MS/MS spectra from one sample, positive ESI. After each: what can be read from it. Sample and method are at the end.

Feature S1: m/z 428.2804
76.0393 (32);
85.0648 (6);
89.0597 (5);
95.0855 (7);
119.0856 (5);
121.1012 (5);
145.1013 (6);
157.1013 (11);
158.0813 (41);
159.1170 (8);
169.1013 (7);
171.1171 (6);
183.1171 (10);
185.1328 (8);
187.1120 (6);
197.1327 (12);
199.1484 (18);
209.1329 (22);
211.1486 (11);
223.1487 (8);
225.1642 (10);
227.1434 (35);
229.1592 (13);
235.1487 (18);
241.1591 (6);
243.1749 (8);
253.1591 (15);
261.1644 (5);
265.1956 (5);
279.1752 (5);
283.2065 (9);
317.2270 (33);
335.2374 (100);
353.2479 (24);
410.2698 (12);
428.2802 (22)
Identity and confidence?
Composition C26H38NO4+; not identified further. Likely class: Steroids and steroid derivatives. (p = 1.00). Eluted at 437 s.

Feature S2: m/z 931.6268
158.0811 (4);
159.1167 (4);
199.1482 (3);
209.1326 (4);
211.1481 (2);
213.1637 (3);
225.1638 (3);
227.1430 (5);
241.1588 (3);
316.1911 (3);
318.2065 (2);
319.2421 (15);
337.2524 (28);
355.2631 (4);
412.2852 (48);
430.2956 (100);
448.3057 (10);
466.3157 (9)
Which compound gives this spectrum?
Composition C52H87N2O12+; not identified further. Likely class: Steroids and steroid derivatives. (p = 1.00). Eluted at 442 s.
Candidates for C26H43NO6 [2M+H]+, with the chance of each: glycocholic acid, CC(CCC(=O)NCC(=O)O)C1CCC2C3C(O)CC4CC(O)CCC4(C)C3CC(O)C12C: 0.30 | CC(CCC(=O)NCC(=O)O)C1CCC2C3(O)CCC4CC(O)CCC4(C)C3CC(O)C12C: 0.08 | glycohyocholic acid, CC(CCC(=O)NCC(=O)O)C1CCC2C3C(O)C(O)C4CC(O)CCC4(C)C3CCC12C: 0.05 | other: 0.57

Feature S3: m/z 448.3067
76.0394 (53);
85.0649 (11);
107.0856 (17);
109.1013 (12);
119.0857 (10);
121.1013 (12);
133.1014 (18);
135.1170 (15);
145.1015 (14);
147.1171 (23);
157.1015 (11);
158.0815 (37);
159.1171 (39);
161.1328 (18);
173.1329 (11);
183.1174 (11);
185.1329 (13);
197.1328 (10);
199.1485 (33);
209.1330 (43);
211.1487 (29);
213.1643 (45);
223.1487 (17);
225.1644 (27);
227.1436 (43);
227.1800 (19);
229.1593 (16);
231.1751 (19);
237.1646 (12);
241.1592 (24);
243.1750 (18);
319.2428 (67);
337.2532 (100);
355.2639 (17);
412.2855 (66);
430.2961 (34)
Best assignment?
Composition C26H42NO5+; not identified further. Likely class: Steroids and steroid derivatives. (p = 1.00). Eluted at 442 s.

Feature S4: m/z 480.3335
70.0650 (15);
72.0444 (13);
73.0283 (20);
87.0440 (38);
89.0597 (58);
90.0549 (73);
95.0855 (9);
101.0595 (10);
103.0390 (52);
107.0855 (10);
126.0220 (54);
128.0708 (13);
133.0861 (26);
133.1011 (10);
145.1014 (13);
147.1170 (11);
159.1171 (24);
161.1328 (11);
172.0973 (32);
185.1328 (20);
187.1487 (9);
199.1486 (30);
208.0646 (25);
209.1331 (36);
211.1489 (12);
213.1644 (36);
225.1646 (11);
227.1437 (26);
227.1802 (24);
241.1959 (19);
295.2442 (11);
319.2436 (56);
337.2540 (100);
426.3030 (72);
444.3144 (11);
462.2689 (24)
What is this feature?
Ala-CA, CC(NC(=O)CCC(C)C1CCC2C3C(O)CC4CC(O)CCC4(C)C3CC(O)C12C)C(=O)O or a close isomer (C27H45NO6, [M+H]+). Likely class: Steroids and steroid derivatives. (p = 0.90). Eluted at 450 s.
Candidates for C27H45NO6 [M+H]+, with the chance of each: Ala-CA, CC(NC(=O)CCC(C)C1CCC2C3C(O)CC4CC(O)CCC4(C)C3CC(O)C12C)C(=O)O: 0.17 | CC(CCC(=O)NCCC(=O)O)C1CCC2C3C(O)CC4CC(O)CCC4(C)C3CC(O)C12C: 0.03 | other: 0.80

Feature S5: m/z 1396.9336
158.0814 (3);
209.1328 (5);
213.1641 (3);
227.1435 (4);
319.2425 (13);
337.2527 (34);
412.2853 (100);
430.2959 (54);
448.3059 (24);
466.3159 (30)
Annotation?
Not annotated. Eluted at 448 s.

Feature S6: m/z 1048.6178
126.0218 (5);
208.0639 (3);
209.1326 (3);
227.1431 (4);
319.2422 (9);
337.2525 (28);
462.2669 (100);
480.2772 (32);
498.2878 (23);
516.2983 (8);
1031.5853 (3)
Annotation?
Composition C52H94N3O14S2+; not identified further. Another ion of the same compound would help confirm this. (p = 0.95). Eluted at 398 s.

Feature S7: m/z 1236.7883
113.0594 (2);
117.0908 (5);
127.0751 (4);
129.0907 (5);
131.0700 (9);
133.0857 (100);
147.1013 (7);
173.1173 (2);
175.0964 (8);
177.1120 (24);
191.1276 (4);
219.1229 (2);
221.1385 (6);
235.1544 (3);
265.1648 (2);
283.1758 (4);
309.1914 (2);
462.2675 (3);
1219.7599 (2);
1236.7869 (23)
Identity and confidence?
No confident match or formula. Eluted at 395 s.

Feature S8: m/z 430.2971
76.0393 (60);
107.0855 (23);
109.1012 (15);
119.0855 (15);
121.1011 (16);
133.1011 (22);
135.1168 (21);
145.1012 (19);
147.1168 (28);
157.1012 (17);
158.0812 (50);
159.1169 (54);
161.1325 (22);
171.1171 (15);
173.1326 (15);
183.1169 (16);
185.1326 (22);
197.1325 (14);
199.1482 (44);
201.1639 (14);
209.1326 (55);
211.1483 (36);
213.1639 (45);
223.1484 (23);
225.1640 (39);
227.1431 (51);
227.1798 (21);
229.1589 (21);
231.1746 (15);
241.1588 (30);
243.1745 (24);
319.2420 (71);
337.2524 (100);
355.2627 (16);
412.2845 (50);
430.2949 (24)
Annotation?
Composition C26H40NO4+; not identified further. Likely class: Steroids and steroid derivatives. (p = 1.00). Eluted at 443 s.

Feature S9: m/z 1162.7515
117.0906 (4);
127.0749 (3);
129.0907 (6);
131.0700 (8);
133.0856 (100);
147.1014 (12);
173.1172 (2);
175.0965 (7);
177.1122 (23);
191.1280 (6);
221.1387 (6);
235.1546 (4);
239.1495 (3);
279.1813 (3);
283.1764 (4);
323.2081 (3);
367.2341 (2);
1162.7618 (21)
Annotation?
No confident match or formula. Eluted at 407 s.

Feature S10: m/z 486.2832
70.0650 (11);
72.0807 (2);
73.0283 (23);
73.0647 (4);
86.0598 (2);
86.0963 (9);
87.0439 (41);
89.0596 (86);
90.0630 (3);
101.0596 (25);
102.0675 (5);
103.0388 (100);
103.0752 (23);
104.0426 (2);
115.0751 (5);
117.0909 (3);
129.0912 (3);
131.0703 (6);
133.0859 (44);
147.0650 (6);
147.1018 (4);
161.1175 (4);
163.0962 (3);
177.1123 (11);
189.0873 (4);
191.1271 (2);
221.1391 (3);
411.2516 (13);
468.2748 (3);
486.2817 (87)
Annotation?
Likely formula C26H41NO6 ([M+Na]+, ion C26H41NNaO6+). Likely class: Steroids and steroid derivatives. Another ion of the same compound would help confirm this. (p = 0.90). Eluted at 432 s.

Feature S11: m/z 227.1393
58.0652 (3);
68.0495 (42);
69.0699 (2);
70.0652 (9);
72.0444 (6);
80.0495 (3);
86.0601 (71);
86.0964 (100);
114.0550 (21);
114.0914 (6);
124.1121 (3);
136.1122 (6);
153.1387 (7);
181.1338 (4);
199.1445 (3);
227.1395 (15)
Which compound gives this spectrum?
C11H18N2O3, seen as [M+H]+. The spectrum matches cyclo(L-Leu-L-4-Hyp), CC(C)CC1NC(=O)C2CC(O)CN2C1=O (MSI level 2). Regioisomers cannot be ruled out by MS2. Compound class: Carboxylic acids and derivatives. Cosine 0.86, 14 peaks. Eluted at 402 s.

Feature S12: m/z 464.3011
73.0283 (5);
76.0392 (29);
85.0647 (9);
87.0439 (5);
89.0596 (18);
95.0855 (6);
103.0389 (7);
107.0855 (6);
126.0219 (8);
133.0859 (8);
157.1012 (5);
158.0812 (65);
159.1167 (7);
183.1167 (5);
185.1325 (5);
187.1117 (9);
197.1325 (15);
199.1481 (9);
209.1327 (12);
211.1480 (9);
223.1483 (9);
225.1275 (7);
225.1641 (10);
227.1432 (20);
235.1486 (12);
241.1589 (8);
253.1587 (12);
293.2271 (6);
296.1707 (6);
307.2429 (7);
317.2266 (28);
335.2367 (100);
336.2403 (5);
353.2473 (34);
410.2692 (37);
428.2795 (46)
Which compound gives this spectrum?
Fragments: 428.2795 C26H38NO4+, 335.2367 C24H31O+, 158.0812 C7H12NO3+. Composition C26H42NO6+; not identified further. Likely class: Steroids and steroid derivatives. (p = 1.00). Eluted at 432 s.

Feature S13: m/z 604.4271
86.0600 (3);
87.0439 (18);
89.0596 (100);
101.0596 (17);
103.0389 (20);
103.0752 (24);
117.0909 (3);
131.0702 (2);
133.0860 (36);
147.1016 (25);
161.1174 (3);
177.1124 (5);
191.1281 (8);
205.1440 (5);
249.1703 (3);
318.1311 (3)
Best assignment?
Likely formula C28H58O12 ([M+NH4]+, ion C28H62NO12+). Likely class: Organooxygen compounds. (p = 0.94). Eluted at 400 s.

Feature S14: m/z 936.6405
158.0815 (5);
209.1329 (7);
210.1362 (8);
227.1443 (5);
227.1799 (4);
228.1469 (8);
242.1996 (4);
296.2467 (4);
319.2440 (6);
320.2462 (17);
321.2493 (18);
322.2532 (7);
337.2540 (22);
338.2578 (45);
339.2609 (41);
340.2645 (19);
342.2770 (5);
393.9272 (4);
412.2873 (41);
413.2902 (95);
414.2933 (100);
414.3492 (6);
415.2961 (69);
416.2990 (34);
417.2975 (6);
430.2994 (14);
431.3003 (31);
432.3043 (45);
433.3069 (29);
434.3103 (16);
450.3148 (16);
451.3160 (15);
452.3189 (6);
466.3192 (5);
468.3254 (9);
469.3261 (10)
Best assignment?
No annotation. Eluted at 450 s.

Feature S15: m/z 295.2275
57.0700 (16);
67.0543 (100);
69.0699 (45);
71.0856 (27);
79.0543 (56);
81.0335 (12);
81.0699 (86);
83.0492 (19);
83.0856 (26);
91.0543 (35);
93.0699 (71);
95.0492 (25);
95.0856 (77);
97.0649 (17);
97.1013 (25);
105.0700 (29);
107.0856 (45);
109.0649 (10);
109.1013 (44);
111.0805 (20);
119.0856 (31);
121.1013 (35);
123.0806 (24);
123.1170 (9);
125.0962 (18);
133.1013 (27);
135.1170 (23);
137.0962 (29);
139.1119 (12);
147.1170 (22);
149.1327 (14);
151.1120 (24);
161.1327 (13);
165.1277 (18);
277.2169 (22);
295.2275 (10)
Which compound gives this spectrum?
Composition C18H31O3+; not identified further. (p = 1.00). Eluted at 430 s.

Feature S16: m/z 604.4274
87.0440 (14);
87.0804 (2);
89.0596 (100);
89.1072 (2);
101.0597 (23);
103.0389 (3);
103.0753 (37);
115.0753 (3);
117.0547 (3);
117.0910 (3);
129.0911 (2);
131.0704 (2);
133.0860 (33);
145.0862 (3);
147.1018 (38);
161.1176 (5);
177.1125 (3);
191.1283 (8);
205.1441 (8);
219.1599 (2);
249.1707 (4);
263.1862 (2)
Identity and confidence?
Peaks explained: 147.1018 C7H15O3+, 133.0860 C6H13O3+, 103.0753 C5H11O2+, 101.0597 C5H9O2+, 89.0596 C4H9O2+, 87.0440 C4H7O2+. Likely formula C28H58O12 ([M+NH4]+, ion C28H62NO12+). Likely class: Organooxygen compounds. (p = 0.94). Eluted at 396 s.

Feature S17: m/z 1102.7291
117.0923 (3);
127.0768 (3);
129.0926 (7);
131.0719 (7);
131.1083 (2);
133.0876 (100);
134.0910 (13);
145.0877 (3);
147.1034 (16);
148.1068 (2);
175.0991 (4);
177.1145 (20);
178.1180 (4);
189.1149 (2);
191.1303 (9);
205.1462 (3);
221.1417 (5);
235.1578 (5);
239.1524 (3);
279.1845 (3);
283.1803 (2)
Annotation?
Not annotated. Eluted at 448 s.

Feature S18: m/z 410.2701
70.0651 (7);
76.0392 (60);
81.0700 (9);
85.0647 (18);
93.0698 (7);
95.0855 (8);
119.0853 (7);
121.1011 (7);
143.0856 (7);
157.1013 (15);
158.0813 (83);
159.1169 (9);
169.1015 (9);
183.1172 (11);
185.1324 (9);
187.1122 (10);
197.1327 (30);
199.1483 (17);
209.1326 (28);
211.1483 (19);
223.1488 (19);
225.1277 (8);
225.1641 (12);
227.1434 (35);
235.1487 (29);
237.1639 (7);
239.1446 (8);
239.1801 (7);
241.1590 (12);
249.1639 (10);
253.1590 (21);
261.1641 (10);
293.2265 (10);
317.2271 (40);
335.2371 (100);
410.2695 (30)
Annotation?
Level 3: related to the [M+H-2H2O]+ ion of Glycoursodeoxycholic acid, CC(CCC(=O)NCC(=O)O)C1CCC2C3C(O)CC4CC(O)CCC4(C)C3CCC12C, with -H4 (-4.0313 Da). (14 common, 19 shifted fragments) Ion formula C26H36NO3+. The link is tentative. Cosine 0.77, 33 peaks. May be an in-source fragment of S12. Eluted at 433 s.

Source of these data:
Organism or sample type: Burkholderia
Instrument: Orbitrap ID-X
Sample metadata: extract: XAD resin; method: Orbitrap ID-X LC-MS/MS; medium: 2S4G
Data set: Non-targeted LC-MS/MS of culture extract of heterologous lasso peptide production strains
